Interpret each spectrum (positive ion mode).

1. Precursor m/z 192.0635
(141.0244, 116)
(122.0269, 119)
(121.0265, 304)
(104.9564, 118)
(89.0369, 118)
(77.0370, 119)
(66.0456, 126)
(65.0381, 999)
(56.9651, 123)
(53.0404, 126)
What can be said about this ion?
Ion formula C10H10NO3+; adduct and structure open. Elutes at 20.0 min.

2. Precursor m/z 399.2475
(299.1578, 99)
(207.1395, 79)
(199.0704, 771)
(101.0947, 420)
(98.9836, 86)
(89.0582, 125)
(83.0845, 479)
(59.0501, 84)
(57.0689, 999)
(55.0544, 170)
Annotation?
Level 3: C18H39O7P | [M+H]+ | Tri(butoxyethyl)phosphate or isomer | CCCCOCCOP(=O)(OCCOCCCC)OCCOCCCC. Compound class: Organic acids and derivatives > Organic phosphoric acids and derivatives. Elutes at 30.8 min.

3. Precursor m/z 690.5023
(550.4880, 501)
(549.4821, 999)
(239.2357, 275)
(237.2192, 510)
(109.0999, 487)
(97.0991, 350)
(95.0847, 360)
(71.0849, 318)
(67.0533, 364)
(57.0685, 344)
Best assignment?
Lipid: PE 32:1 (C37H72NO8P, [M+H]+). Sum composition; the individual chains are not resolved. Elutes at 30.5 min.

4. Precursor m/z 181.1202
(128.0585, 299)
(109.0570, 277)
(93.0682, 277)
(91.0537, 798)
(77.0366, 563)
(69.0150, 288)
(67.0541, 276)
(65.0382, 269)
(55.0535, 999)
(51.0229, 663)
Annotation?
Ion formula C11H17O2+; adduct and structure open. Elutes at 25.9 min.

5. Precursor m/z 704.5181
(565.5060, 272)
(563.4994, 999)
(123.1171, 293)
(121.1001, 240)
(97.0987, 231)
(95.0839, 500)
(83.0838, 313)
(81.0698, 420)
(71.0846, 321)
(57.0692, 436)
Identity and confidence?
Lipid: PE 33:1 (C38H74NO8P, [M+H]+). Sum composition; the individual chains are not resolved. Elutes at 30.4 min.

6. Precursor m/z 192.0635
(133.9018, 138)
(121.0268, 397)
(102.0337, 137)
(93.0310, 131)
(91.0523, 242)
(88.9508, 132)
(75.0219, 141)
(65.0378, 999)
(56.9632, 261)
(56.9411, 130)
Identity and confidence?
Likely formula C10H9NO3 ([M+H]+, ion C10H10NO3+). Elutes at 9.0 min.

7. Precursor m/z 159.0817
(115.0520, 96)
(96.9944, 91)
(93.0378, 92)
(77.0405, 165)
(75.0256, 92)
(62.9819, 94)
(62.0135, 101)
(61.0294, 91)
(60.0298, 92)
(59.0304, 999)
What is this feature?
Unassigned. Elutes at 22.6 min.

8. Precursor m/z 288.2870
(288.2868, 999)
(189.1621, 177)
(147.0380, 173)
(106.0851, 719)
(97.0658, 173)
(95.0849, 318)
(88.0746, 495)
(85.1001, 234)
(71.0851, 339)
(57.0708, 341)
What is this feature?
Ion formula C17H38NO2+; adduct and structure open. Elutes at 30.0 min.

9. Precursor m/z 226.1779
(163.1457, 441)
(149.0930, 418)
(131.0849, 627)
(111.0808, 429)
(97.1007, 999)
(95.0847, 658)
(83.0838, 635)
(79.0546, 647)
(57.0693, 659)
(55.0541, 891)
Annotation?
Ion formula C13H24NO2+; adduct and structure open. Elutes at 25.5 min.

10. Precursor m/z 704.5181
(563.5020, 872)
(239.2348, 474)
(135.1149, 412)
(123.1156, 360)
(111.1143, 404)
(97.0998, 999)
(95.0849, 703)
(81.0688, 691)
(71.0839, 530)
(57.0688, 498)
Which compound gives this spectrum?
Fragments are those of a phosphatidylethanolamine. Mass fits PE 33:1, C38H74NO8P, as [M+H]+. Elutes at 30.5 min.

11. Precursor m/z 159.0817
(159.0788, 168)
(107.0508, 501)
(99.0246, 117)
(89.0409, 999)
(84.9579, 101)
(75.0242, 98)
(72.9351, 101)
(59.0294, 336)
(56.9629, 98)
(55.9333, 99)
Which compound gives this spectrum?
Unknown. Elutes at 23.0 min.

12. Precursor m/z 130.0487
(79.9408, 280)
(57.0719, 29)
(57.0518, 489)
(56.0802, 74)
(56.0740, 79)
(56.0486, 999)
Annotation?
Ion formula C5H8NO3+; adduct and structure open. Elutes at 1.6 min.

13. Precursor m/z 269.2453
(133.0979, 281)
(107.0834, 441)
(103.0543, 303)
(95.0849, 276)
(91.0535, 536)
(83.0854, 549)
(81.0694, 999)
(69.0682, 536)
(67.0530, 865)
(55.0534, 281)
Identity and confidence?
Ion formula C17H33O2+; adduct and structure open. Elutes at 31.2 min.

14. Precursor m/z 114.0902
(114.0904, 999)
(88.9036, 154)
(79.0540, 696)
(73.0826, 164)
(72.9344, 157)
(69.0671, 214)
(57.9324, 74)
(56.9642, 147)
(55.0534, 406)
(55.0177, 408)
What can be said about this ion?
Ion formula C6H12NO+; adduct and structure open. Elutes at 3.6 min.

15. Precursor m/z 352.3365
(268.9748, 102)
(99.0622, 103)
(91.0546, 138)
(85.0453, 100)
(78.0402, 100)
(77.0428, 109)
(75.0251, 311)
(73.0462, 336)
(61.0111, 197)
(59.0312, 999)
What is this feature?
No confident match or formula. Elutes at 7.5 min.

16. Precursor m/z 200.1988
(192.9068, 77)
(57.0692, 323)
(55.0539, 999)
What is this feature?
Ion formula C12H26NO+; adduct and structure open. Elutes at 31.3 min.

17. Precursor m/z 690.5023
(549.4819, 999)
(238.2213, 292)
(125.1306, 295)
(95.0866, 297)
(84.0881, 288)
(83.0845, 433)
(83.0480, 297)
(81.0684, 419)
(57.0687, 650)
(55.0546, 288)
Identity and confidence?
Level 3: PE 32:1 | C37H72NO8P | [M+H]+. Only the total of carbons and double bonds is known. Elutes at 30.3 min.

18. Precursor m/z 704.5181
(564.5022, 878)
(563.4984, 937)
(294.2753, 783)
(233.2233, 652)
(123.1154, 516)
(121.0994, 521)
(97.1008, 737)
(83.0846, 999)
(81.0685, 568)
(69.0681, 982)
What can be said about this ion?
Lipid: PE 33:1 (C38H74NO8P, [M+H]+). Elutes at 30.9 min.

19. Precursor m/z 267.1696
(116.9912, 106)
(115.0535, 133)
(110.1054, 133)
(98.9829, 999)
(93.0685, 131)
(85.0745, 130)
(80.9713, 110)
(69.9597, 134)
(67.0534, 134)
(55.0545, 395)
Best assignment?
Ion formula C12H28O4P+; adduct and structure open. Elutes at 30.4 min.
Candidates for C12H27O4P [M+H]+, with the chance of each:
Triisobutyl phosphate, CC(C)COP(=O)(OCC(C)C)OCC(C)C: 0.06
Tributyl phosphate, CCCCOP(=O)(OCCCC)OCCCC: 0.04
other: 0.90

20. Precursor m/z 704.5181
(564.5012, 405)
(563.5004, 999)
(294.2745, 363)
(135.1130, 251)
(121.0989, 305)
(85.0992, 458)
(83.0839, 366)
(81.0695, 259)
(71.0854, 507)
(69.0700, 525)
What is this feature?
Fragments are those of a phosphatidylethanolamine. Mass fits PE 33:1, C38H74NO8P, as [M+H]+. Sum composition; the individual chains are not resolved. Elutes at 30.3 min.

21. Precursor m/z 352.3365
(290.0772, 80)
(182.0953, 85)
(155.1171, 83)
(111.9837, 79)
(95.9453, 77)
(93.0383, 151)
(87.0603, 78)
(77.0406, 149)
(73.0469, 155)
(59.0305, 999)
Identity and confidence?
No confident match or formula. Elutes at 21.2 min.

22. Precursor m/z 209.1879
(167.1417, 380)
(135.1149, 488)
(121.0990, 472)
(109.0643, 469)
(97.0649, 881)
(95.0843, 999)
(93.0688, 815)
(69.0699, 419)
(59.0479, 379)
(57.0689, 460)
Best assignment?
Likely formula C14H24O ([M+H]+, ion C14H25O+). Elutes at 27.8 min.

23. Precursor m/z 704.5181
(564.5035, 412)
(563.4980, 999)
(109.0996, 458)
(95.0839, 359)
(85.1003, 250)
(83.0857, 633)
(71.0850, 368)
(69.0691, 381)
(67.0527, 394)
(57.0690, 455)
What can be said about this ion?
Lipid: PE 33:1 (C38H74NO8P, [M+H]+). Only the total of carbons and double bonds is known. Elutes at 31.8 min.

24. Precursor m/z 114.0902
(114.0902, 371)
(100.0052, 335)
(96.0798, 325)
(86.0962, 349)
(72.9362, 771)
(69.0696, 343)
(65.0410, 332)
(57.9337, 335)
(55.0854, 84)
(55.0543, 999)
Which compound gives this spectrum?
Likely formula C6H11NO ([M+H]+, ion C6H12NO+). Elutes at 25.9 min.
Candidates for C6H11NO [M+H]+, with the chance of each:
Caprolactam, OC1=NCCCCC1: 0.18
Cyclohexanone oxime, ON=C1CCCCC1: 0.05
other: 0.77

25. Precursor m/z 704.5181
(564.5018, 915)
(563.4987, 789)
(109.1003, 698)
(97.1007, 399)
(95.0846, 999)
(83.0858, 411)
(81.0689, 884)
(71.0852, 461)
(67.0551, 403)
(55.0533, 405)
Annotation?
Lipid: PE 33:1 (C38H74NO8P, [M+H]+). Sum composition; the individual chains are not resolved. Elutes at 31.4 min.

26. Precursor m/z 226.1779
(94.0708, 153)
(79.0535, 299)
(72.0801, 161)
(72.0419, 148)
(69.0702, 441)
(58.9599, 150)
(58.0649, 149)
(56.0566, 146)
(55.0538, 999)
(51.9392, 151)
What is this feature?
Ion formula C13H24NO2+; adduct and structure open. Elutes at 25.4 min.

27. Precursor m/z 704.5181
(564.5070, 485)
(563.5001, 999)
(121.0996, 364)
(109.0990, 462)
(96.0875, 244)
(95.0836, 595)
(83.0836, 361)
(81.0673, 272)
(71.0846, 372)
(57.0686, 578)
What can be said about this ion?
PE 33:1, C38H74NO8P, [M+H]+; phosphatidylethanolamine by its class-specific fragments. Elutes at 31.5 min.

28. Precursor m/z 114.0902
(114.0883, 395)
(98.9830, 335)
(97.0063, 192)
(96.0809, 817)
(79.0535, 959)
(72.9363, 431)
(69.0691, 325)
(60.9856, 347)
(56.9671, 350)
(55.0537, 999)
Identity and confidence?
Ion formula C6H12NO+; adduct and structure open. Elutes at 5.3 min.
Candidates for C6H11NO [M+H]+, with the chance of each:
Caprolactam, OC1=NCCCCC1: 0.11
other: 0.89

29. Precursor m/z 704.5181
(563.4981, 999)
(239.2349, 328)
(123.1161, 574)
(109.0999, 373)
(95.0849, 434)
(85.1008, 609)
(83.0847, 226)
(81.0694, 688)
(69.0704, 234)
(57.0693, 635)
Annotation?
PE 33:1, C38H74NO8P, [M+H]+; phosphatidylethanolamine by its class-specific fragments. Elutes at 32.3 min.

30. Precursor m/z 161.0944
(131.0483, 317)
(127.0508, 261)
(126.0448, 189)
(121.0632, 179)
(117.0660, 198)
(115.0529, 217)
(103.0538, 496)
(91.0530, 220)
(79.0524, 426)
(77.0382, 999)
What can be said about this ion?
Ion formula C11H13O+; adduct and structure open. Elutes at 27.1 min.

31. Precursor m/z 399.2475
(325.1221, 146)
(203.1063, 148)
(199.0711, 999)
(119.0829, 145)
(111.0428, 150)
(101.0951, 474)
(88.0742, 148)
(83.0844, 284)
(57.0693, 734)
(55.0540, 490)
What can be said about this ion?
C18H39O7P, seen as [M+H]+; assigned to Tri(butoxyethyl)phosphate, CCCCOCCOP(=O)(OCCOCCCC)OCCOCCCC. Class: Organic phosphoric acids and derivatives. Elutes at 31.0 min.
Candidates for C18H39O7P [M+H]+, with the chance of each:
Tri(butoxyethyl)phosphate, CCCCOCCOP(=O)(OCCOCCCC)OCCOCCCC: 0.91
other: 0.09

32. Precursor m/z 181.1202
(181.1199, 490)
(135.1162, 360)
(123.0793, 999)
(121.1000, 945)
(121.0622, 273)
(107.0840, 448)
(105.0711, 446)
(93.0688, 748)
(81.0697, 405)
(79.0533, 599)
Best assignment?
Ion formula C11H17O2+; adduct and structure open. Elutes at 25.7 min.

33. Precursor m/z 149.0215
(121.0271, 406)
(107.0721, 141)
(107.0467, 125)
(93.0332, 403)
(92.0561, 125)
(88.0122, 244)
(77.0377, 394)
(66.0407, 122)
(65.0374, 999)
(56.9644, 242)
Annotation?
Ion formula C8H5O3+; adduct and structure open. Elutes at 4.0 min.

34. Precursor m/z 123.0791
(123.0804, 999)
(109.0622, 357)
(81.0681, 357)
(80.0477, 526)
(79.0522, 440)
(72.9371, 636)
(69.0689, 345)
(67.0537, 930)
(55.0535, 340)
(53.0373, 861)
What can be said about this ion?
Ion formula C8H11O+; adduct and structure open. Elutes at 29.5 min.

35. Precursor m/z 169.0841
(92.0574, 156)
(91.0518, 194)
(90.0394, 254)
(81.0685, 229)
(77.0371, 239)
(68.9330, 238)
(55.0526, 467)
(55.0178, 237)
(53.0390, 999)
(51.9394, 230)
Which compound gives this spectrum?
Ion formula C9H13O3+; adduct and structure open. Elutes at 29.5 min.
Candidates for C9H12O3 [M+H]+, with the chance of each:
methyl 1-methyl-7-oxabicyclo[2.2.1]hept-5-ene-2-carboxylate, COC(=O)C1CC2C=CC1(C)O2: 0.09
2-but-3-enyl-3-methoxy-2H-furan-5-one, C=CCCC1OC(=O)C=C1OC: 0.08
3-but-3-enoxy-2-methyl-2H-furan-5-one, C=CCCOC1=CC(=O)OC1C: 0.03
other: 0.80

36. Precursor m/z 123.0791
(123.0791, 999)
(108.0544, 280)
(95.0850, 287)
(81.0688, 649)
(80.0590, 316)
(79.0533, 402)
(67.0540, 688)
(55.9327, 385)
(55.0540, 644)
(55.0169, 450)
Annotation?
Ion formula C8H11O+; adduct and structure open. Elutes at 29.8 min.

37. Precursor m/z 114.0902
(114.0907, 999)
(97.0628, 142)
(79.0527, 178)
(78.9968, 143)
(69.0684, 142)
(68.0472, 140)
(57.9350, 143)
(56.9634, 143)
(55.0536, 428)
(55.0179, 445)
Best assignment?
Ion formula C6H12NO+; adduct and structure open. Elutes at 4.3 min.

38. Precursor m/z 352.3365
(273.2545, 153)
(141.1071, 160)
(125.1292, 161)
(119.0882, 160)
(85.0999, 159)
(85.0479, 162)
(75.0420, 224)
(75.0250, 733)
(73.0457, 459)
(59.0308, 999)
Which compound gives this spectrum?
Unknown. Elutes at 9.9 min.

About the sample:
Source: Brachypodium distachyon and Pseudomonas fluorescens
Acquired on: 6520 Quadrupole Time-of-Flight LC/MS
Preparation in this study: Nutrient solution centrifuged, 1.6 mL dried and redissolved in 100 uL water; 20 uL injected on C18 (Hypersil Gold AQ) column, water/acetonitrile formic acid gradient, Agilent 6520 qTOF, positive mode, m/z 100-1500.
Strain: Bd21 and SBW25
Material: plant growth solution
Data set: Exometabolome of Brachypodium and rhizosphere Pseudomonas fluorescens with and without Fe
